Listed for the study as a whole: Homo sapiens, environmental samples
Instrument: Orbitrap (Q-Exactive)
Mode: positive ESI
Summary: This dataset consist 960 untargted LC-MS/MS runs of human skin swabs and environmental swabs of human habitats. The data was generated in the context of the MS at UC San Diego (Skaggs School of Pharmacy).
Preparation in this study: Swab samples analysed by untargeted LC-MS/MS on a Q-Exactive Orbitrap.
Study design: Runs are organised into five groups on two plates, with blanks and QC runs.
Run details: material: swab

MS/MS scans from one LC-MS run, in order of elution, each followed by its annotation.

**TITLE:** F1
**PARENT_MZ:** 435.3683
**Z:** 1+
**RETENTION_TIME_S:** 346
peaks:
- 81.0705 | 36
- 83.0861 | 65 "C6H11+"
- 85.1017 | 494 "C6H13+"
- 86.1050 | 36
- 87.0446 | 122 "C4H7O2+"
- 89.0602 | 999
- 90.0636 | 41
- 93.0712 | 23
- 95.0859 | 38
- 97.1016 | 89 "C7H13+"
- 99.1172 | 62 "C7H15+"
- 103.0767 | 18
- 107.0708 | 35
- 107.0869 | 18
- 109.1014 | 29
- 111.1184 | 51
- 113.1328 | 33
- 117.0185 | 56 "C4H5O4+"
- 117.0912 | 64 "C6H13O2+"
- 121.1029 | 17
- 129.0927 | 49
- 131.0719 | 19
- 131.1083 | 31
- 133.0860 | 344
- 134.0893 | 25
- 149.0253 | 17
- 151.0983 | 34
- 169.1952 | 32
- 177.1147 | 50
- 195.1229 | 28
- 213.2246 | 23
- 239.1486 | 67 "C10H23O6+"
- 257.2472 | 58 "C16H33O2+"
- 269.2476 | 37
- 315.2889 | 20
- 391.3421 | 78 "C22H47O5+"
END
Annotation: Composition C24H51O6+; not identified further. Likely class: Organooxygen compounds.

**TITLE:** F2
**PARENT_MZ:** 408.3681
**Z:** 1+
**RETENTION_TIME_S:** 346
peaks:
- 83.0861 | 29
- 85.1017 | 290 "C6H13+"
- 86.1051 | 25
- 87.0446 | 61 "C4H7O2+"
- 87.0809 | 11
- 89.0602 | 999
- 90.0635 | 49
- 97.1016 | 47 "C7H13+"
- 99.1172 | 33
- 107.0706 | 38
- 111.1171 | 30
- 113.1325 | 15
- 117.0911 | 28
- 129.0909 | 11
- 131.1067 | 110 "C7H15O2+"
- 133.0860 | 170
- 134.0893 | 12
- 147.1016 | 31
- 151.0965 | 27
- 177.1121 | 39
- 195.1227 | 160 "C8H19O5+"
- 196.1258 | 19
- 257.2473 | 99
- 258.2505 | 22
- 285.2779 | 11
- 315.2892 | 53 "C19H39O3+"
- 316.2929 | 14
- 391.3416 | 180 "C22H47O5+"
- 392.3448 | 58
END
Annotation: Ion C22H50NO5+, likely [M+NH4]+ of C22H46O5; structure open. Likely class: Organooxygen compounds.
Ranked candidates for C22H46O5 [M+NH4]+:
5% CCCCCCCCCCCCOCCOCCOCC(C)OCC(C)O (in silico)
5% 2-[2-[2-(2-tetradecoxyethoxy)ethoxy]ethoxy]ethanol, CCCCCCCCCCCCCCOCCOCCOCCOCCO
90% other

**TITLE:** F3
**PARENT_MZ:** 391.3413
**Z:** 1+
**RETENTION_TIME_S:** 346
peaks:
- 83.0861 | 35
- 85.0655 | 12
- 85.1017 | 368 "C6H13+"
- 86.1050 | 28
- 87.0446 | 78 "C4H7O2+"
- 87.0811 | 14
- 89.0602 | 999
- 90.0635 | 51
- 97.1016 | 52 "C7H13+"
- 99.1172 | 28
- 107.0707 | 39
- 111.1170 | 32
- 113.1327 | 17
- 117.0912 | 36
- 131.1067 | 82 "C7H15O2+"
- 133.0860 | 116
- 147.1016 | 31
- 149.0233 | 159
- 150.0267 | 18
- 151.0964 | 20
- 167.0341 | 14
- 177.1121 | 20
- 195.1226 | 76 "C8H19O5+"
- 257.2472 | 44 "C16H33O2+"
- 258.2496 | 12
- 315.2889 | 27
- 391.3418 | 25 "C22H47O5+ (precursor)"
END
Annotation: Composition C22H47O5+; not identified further. Likely class: Organooxygen compounds.

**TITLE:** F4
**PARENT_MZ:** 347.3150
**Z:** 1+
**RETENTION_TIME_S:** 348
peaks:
- 83.0861 | 36
- 85.1017 | 359 "C6H13+"
- 86.1051 | 24
- 87.0447 | 15
- 87.0810 | 73 "C5H11O+"
- 89.0602 | 999
- 90.0635 | 43
- 97.1016 | 47 "C7H13+"
- 99.1173 | 37
- 103.0758 | 72 "C5H11O2+"
- 107.0706 | 59 "C4H11O3+"
- 111.1171 | 27
- 113.1327 | 20
- 127.1482 | 12
- 133.0860 | 187
- 134.0895 | 16
- 151.0965 | 319 "C6H15O4+"
- 152.0998 | 31
- 169.1956 | 11
- 271.2638 | 14
END
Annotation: Composition C20H43O4+; not identified further. Likely class: Organooxygen compounds.

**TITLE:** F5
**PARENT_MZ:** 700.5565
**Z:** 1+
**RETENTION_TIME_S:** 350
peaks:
- 83.0862 | 45 "C6H11+"
- 85.0655 | 16
- 85.1017 | 416 "C6H13+"
- 86.1051 | 23
- 87.0446 | 105 "C4H7O2+"
- 87.0810 | 26
- 89.0602 | 999 "C4H9O2+"
- 90.0636 | 42
- 91.0758 | 15
- 97.1016 | 108 "C7H13+"
- 99.1173 | 69 "C7H15+"
- 107.0706 | 15
- 111.1171 | 75 "C8H15+"
- 113.1328 | 52 "C8H17+"
- 117.0913 | 219 "C6H13O2+"
- 118.0945 | 15
- 127.1481 | 23
- 129.0910 | 26
- 131.0705 | 20
- 131.1067 | 82 "C7H15O2+"
- 133.0860 | 155 "C6H13O3+"
- 135.1016 | 19
- 161.1172 | 71 "C8H17O3+"
- 169.1950 | 74 "C12H25+"
- 175.0969 | 15
- 175.1328 | 38
- 177.1121 | 120 "C8H17O4+"
- 213.2213 | 55 "C14H29O+"
- 221.1382 | 29
- 237.1699 | 20
- 257.2473 | 254 "C16H33O2+"
- 258.2507 | 50
- 265.1646 | 24
- 283.1747 | 16
- 301.2735 | 101 "C18H37O3+"
- 302.2770 | 23
END
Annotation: Ion C36H78NO11+, likely [M+NH4]+ of C36H74O11; structure open. Likely class: Organooxygen compounds.
Ranked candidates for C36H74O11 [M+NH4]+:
50% CCCCCCCCCCCCCCCCOCCOCCOCCOCCOCCOCCOCCOCCOCCOCCO
50% other
